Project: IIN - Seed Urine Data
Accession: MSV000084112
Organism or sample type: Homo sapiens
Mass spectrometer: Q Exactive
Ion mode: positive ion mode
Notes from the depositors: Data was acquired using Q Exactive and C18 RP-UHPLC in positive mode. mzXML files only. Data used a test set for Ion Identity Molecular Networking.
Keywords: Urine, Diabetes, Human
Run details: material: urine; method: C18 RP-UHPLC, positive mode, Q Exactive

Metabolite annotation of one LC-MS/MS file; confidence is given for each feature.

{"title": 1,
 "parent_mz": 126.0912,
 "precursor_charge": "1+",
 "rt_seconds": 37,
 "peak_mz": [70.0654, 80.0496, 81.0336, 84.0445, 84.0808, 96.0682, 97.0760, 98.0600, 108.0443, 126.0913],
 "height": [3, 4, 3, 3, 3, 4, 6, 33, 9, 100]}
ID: Composition C7H12NO+; not identified further. May be an in-source fragment. Estimated probability 0.99.
Assigned peaks: 126.0913 precursor | 98.0600 C5H8NO+ (C2H4 lost) | 84.0808 C5H10N+ (C2H2O lost) | 84.0445 C4H6NO+ (C3H6 lost) | 81.0336 C5H5O+ (C2H7N lost) | 80.0496 C5H6N+ (C2H6O lost) | 70.0654 C4H8N+ (C3H4O lost)

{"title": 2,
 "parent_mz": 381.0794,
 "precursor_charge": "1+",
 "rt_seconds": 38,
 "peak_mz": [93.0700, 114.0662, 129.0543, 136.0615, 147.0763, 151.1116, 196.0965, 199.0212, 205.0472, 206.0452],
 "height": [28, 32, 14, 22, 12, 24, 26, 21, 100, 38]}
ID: Ion C15H18NaO10+, likely [M+Na]+ of C15H18O10; structure open. Estimated probability 0.94.
Assigned peaks: 205.0472 C9H10NaO4+ | 199.0212 C6H8NaO6+ | 151.1116 C10H15O+ | 129.0543 C6H9O3+ | 93.0700 C7H9+

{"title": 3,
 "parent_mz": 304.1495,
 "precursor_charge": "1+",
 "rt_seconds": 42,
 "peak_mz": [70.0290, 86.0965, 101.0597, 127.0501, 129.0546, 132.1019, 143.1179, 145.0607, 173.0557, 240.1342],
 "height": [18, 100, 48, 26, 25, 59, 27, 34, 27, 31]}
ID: Ion C12H22N3O6+, likely [M+H]+ of C12H21N3O6; structure open. Class: Polypeptides. Estimated probability 0.96.
Chance of each structure for C12H21N3O6 [M+H]+: Asp-Gly-Leu, CC(C)CC(NC(=O)CNC(=O)C(N)CC(=O)O)C(=O)O, p=16% | Asp-Gly-Ile, CCC(C)C(NC(=O)CNC(=O)C(N)CC(=O)O)C(=O)O, p=9% | none of these, p=75%
Assigned peaks: 240.1342 C11H18N3O3+ (CH2O2 + H2O lost) | 173.0557 C6H9N2O4+ | 145.0607 C5H9N2O3+ | 143.1179 C7H15N2O+ | 132.1019 C6H14NO2+ | 129.0546 C6H9O3+ | 127.0501 C5H7N2O2+ | 101.0597 C5H9O2+ | 86.0965 C5H12N+ | 70.0290 C3H4NO+

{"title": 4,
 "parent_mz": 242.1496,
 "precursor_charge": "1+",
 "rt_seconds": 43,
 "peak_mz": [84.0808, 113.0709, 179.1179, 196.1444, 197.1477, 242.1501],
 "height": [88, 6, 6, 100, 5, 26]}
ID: Ion C11H20N3O3+, likely [M+H]+ of C11H19N3O3; structure open. Class: Carboxylic acids and derivatives. Estimated probability 0.85.
Chance of each structure for C11H19N3O3 [M+H]+: N6-[(2R)-3,4-Dihydro-2H-pyrrol-2-ylcarbonyl]-lysine, NC(CCCCNC(=O)C1CCC=N1)C(=O)O, p=33% | 2-amino-6-[[(2S)-2-aminopent-4-ynoyl]amino]hexanoic acid, C#CCC(N)C(=O)NCCCCC(N)C(=O)O, p=5% | none of these, p=62%
Assigned peaks: 242.1501 precursor | 196.1444 C10H18N3O+ (CH2O2 lost) | 179.1179 C10H15N2O+ (CH5NO2 lost) | 113.0709 C5H9N2O+ | 84.0808 C5H10N+

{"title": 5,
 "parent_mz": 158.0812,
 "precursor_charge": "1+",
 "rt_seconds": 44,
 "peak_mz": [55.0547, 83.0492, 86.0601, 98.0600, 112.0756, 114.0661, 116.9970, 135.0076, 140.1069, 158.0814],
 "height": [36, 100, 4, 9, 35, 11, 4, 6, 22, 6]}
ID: Ion C7H12NO3+, likely [M+H]+ of C7H11NO3; structure open. Estimated probability 0.90.
Chance of each structure for C7H11NO3 [M+H]+: Tiglylglycine, CC=C(C)C(=O)NCC(=O)O, p=18% | CC(C)=CC(=O)NCC(=O)O, p=7% | none of these, p=75%
Assigned peaks: 158.0814 precursor | 112.0756 C6H10NO+ (CH2O2 lost) | 98.0600 C5H8NO+ (C2H4O2 lost) | 86.0601 C4H8NO+ (C3H4O2 lost) | 83.0492 C5H7O+ (C2H5NO2 lost) | 55.0547 C4H7+

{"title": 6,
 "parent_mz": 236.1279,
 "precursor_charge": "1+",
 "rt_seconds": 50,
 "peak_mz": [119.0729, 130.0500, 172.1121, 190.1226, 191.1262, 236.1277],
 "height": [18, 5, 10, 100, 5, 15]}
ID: Ion C13H18NO3+, likely [M+H]+ of C13H17NO3; structure open. Class: Carboxylic acids and derivatives. Estimated probability 0.98.
Chance of each structure for C13H17NO3 [M+H]+: CC(=O)C(C)NC(Cc1ccccc1)C(=O)O (in silico), p=19% | none of these, p=81%
Assigned peaks: 236.1277 precursor | 190.1226 C12H16NO+ (CH2O2 lost) | 172.1121 C12H14N+ (CH2O2 + H2O lost) | 130.0500 C5H8NO3+ | 119.0729 C8H9N+•

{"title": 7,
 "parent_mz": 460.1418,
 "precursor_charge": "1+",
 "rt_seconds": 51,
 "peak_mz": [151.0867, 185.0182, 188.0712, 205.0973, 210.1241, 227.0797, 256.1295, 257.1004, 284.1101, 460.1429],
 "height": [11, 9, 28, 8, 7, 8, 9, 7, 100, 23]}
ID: Ion C17H27NNaO12+, likely [M+Na]+ of C17H27NO12; structure open. Class: Organooxygen compounds. This ion alone may not settle the call. Estimated probability 0.91.
Assigned peaks: 460.1429 precursor | 284.1101 C11H19NNaO6+ | 257.1004 C10H18NaO6+ | 188.0712 C11H10NO2+

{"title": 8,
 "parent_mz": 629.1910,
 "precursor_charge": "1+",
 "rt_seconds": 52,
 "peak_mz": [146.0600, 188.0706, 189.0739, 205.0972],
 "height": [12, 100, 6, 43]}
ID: Unassigned.
